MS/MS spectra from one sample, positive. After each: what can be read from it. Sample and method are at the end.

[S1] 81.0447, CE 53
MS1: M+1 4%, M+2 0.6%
53.998:133 54.034:999[C3H4N+ loss of HCN] 57.076:43 81.045:357[C4H5N2+ (precursor)]
Assignment: Ion formula C4H5N2+; adduct and structure open. Confidence 0.99. RT = 1822 s.
Possible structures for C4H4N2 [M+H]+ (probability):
  Pyrimidine, c1cncnc1: 0.07
  Pyrazine, c1cnccn1: 0.07
  other: 0.86

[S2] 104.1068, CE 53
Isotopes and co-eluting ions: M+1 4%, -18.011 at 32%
58.066:340[C3H8N+ dimethyliminium] 59.073:34 60.081:484[C3H10N+ protonated trimethylamine] 104.107:999[C5H14NO+ (precursor)]
Assignment: [M]+ of C5H14NO: Choline, C[N+](C)(C)CCO. Likely class: Organonitrogen compounds. Confidence 0.92. RT = 1822 s.
Possible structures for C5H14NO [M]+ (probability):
  Choline, C[N+](C)(C)CCO: 0.92
  other: 0.08

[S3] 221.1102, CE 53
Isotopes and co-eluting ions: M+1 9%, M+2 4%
71.990:371[C2H2NS+] 73.011:160[C3H5S+] 90.037:659[C3H8NS+] 91.953:301 136.181:190 221.111:999[C12H17N2S+ (precursor)]
Assignment: [M+H]+ of C12H16N2S: Xylazine, Cc1cccc(C)c1NC1=NCCCS1. Likely class: Benzene and substituted derivatives. Confidence 0.96. RT = 1822 s.
Possible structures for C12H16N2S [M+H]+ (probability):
  Xylazine, Cc1cccc(C)c1NC1=NCCCS1: 0.96
  other: 0.04

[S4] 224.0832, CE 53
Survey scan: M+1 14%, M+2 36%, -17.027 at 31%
56.943:362 72.937:439 125.015:999[C7H6Cl+ loss of C5H9NO] 163.136:150
Assignment: Ion formula C12H15ClNO+; adduct and structure open. Confidence 0.91. RT = 1826 s

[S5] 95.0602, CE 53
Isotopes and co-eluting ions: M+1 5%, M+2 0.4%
54.034:999[C3H4N+ loss of C2H3N] 55.042:32 95.061:20[C5H7N2+ (precursor)]
Assignment: Ion formula C5H7N2+; adduct and structure open. Confidence 1.00. RT = 1829 s

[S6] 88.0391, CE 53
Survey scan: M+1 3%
58.066:37 61.919:28 70.029:40[C3H4NO+ loss of H2O] 70.065:142 71.013:999[C3H3O2+ loss of NH3] 88.040:247[C3H6NO2+ (precursor)]
Assignment: Ion formula C3H6NO2+; adduct and structure open. Confidence 1.00. RT = 1829 s

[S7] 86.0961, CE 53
55.940:52 56.050:295[C3H6N+ loss of C2H6] 58.066:243[C3H8N+ loss of C2H4] 69.070:60[C5H9+ loss of NH3] 71.073:960 86.097:999[C5H12N+ (precursor)]
Assignment: Ion formula C5H12N+; adduct and structure open. Likely class: Organonitrogen compounds. Confidence 1.00. RT = 1829 s

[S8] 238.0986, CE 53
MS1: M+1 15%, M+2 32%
52.021:20 89.039:140[C7H5+] 99.000:54[C5H4Cl+] 115.055:84[C9H7+] 116.063:60 125.016:999[C7H6Cl+ chlorobenzyl] 128.062:84 129.071:66[C10H9+] 130.078:32 141.070:32[C11H9+ loss of C2H8ClNO] 151.032:38[C9H8Cl+ loss of C4H9NO] 152.026:30[C8H7ClN+ loss of C5H10O] 153.070:48 157.027:24 163.031:56[C10H8Cl+ loss of C3H9NO] 165.010:30[C9H6ClO+ loss of C4H11N] 179.063:63 207.058:28 220.089:73 238.099:192[C13H17ClNO+ (precursor)]
Assignment: [M+H]+ of Ketamine (C13H16ClNO); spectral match. CNC1(c2ccccc2Cl)CCCCC1=O. Compound class: Benzenoids > Benzene and substituted derivatives. RT = 1832 s

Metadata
Organism or sample type: Rattus norvegicus
Instrument: Thermo Q Exactive Orbitrap
Preparation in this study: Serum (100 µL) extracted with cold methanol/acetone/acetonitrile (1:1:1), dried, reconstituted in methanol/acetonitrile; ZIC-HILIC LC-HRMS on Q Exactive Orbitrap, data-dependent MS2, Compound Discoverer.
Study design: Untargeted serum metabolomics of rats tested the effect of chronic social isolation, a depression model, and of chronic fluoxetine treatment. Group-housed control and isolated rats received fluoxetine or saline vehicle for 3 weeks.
Sample: treatment: fluoxetine; time: 3 weeks treatment; health: chronic social isolation (depression model); dose: 15 mg/kg/day; material: serum
Data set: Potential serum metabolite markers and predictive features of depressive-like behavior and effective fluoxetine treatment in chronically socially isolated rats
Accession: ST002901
